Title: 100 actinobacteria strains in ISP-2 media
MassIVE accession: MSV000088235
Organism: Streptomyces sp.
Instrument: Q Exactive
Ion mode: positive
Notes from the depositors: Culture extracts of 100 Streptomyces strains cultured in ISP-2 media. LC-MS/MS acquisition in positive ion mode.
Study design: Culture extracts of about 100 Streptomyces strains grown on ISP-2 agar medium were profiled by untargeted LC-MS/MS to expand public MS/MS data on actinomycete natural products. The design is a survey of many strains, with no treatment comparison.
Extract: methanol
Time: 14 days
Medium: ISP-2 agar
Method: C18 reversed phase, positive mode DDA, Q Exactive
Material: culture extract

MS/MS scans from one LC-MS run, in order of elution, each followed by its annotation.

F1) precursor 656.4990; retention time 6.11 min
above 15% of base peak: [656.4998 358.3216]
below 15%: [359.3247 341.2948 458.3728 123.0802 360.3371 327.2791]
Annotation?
Unassigned.

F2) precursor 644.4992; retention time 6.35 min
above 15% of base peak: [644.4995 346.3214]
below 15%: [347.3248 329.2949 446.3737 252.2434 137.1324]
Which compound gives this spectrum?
Not annotated.

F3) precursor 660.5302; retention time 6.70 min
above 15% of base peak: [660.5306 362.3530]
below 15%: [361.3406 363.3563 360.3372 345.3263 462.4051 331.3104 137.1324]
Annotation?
No annotation.

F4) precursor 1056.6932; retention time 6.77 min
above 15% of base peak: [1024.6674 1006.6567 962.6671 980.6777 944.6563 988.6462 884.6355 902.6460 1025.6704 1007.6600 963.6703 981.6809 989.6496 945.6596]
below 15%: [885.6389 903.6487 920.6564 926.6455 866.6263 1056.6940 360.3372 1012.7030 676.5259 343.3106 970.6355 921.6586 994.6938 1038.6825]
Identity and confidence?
No annotation.

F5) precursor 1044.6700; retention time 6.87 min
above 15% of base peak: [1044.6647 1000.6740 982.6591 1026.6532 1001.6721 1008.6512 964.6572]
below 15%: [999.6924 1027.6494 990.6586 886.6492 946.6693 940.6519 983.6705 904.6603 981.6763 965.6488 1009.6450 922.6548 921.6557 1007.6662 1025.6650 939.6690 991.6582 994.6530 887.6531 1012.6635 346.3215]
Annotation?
No confident match or formula.

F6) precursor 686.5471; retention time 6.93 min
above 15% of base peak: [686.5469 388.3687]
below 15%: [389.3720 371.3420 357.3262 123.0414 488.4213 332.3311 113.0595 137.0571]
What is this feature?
Unknown.

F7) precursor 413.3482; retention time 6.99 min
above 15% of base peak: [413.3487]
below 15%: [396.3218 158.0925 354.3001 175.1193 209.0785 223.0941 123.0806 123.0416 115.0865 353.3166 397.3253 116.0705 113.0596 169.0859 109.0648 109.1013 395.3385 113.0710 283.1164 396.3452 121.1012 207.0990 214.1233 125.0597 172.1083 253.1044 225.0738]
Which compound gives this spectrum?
Likely formula C22H44N4O3 ([M+H]+, ion C22H45N4O3+). Likely class: Carboxylic acids and derivatives. (p = 0.96).
Assigned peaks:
- 109.0648 C7H9O+
- 109.1013 C8H13+
- 113.0596 C6H9O2+
- 113.0710 C5H9N2O+
- 115.0865 C5H11N2O+
- 116.0705 C5H10NO2+
- 121.1012 C9H13+
- 123.0806 C8H11O+
- 125.0597 C7H9O2+
- 158.0925 C6H12N3O2+
- 169.0859 C9H13O3+
- 172.1083 C7H14N3O2+
- 175.1193 C6H15N4O2+
- 214.1233 C14H16NO+
- 353.3166 C21H41N2O2+
- 354.3001 C21H40NO3+
- 395.3385 C22H43N4O2+
- 396.3218 C22H42N3O3+
- 413.3487 C22H45N4O3+ (precursor)
Ranked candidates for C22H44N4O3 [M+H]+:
- 0.16 C16:0 N-Acyl Arginine, CCCCCCCCCCCCCCCC(=O)NC(CCCN=C(N)N)C(=O)O
- 0.84 not listed

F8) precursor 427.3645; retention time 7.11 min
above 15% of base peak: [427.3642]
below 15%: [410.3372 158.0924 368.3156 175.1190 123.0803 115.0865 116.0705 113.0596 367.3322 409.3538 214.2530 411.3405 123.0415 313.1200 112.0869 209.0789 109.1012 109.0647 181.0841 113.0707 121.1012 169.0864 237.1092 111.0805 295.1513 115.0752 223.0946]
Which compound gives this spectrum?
Likely formula C23H46N4O3 ([M+H]+, ion C23H47N4O3+). Likely class: Carboxylic acids and derivatives. (p = 0.94).
Assigned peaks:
- 109.0647 C7H9O+
- 109.1012 C8H13+
- 111.0805 C7H11O+
- 112.0869 C5H10N3+
- 113.0596 C6H9O2+
- 113.0707 C5H9N2O+
- 115.0752 C6H11O2+
- 115.0865 C5H11N2O+
- 116.0705 C5H10NO2+
- 121.1012 C9H13+
- 123.0803 C8H11O+
- 158.0924 C6H12N3O2+
- 169.0864 C9H13O3+
- 175.1190 C6H15N4O2+
- 214.2530 C14H32N+
- 367.3322 C22H43N2O2+
- 368.3156 C22H42NO3+
- 409.3538 C23H45N4O2+
- 410.3372 C23H44N3O3+
- 427.3642 C23H47N4O3+ (precursor)
Ranked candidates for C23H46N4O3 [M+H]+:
- 0.12 CCCCCCCCCCCCCCCCC(=O)NC(CCCNC(=N)N)C(=O)O (in silico)
- 0.88 not listed

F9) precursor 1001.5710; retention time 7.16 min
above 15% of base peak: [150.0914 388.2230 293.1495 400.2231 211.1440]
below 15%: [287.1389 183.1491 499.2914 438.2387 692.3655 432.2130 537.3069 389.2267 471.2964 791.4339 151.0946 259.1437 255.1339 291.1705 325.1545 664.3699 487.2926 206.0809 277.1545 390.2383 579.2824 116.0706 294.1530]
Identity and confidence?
Likely formula C53H76N8O11 ([M+H]+, ion C53H77N8O11+). Likely class: Peptidomimetics. (p = 0.92).
Assigned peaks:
- 150.0914 C9H12NO+
- 183.1491 C10H19N2O+
- 211.1440 C11H19N2O2+
- 287.1389 C16H19N2O3+

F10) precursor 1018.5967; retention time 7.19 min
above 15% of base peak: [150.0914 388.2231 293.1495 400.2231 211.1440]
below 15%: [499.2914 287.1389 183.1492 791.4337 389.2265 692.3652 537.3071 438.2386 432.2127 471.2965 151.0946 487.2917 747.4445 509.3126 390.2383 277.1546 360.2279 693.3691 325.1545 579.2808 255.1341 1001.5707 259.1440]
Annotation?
Likely formula C53H76N8O11 ([M+NH4]+, ion C53H80N9O11+). Likely class: Peptidomimetics. (p = 0.96).
Assigned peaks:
- 150.0914 C9H12NO+
- 183.1492 C10H19N2O+
- 211.1440 C11H19N2O2+
- 287.1389 C16H19N2O3+

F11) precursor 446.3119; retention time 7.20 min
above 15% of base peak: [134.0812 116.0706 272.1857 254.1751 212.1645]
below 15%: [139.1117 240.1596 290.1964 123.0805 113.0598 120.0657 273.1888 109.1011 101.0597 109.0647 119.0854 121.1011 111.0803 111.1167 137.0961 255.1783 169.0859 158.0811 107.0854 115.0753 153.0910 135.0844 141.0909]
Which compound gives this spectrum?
Likely formula C23H43NO7 ([M+H]+, ion C23H44NO7+). Likely class: Carboxylic acids and derivatives. (p = 0.98).
Assigned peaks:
- 101.0597 C5H9O2+
- 109.1011 C8H13+
- 113.0598 C6H9O2+
- 116.0706 C5H10NO2+
- 120.0657 C4H10NO3+
- 123.0805 C8H11O+
- 134.0812 C5H12NO3+
- 139.1117 C9H15O+
- 212.1645 C12H22NO2+
- 240.1596 C13H22NO3+
- 254.1751 C14H24NO3+
- 272.1857 C14H26NO4+
- 290.1964 C14H28NO5+

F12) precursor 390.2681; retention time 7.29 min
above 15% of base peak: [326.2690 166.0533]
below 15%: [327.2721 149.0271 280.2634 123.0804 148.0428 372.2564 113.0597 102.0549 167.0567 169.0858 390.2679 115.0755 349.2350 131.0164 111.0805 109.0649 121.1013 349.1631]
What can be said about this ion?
Likely formula C20H39NO4S ([M+H]+, ion C20H40NO4S+). Likely class: Carboxylic acids and derivatives. (p = 0.99).
Assigned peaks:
- 149.0271 C5H9O3S+
- 166.0533 C5H12NO3S+
- 280.2634 C18H34NO+
- 326.2690 C19H36NO3+
- 390.2679 C20H40NO4S+ (precursor)
Ranked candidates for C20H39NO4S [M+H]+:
- 0.14 4-methylsulfinyl-2-(pentadecanoylamino)butanoic acid, CCCCCCCCCCCCCCC(=O)NC(CCS(C)=O)C(=O)O (in silico)
- 0.86 not listed
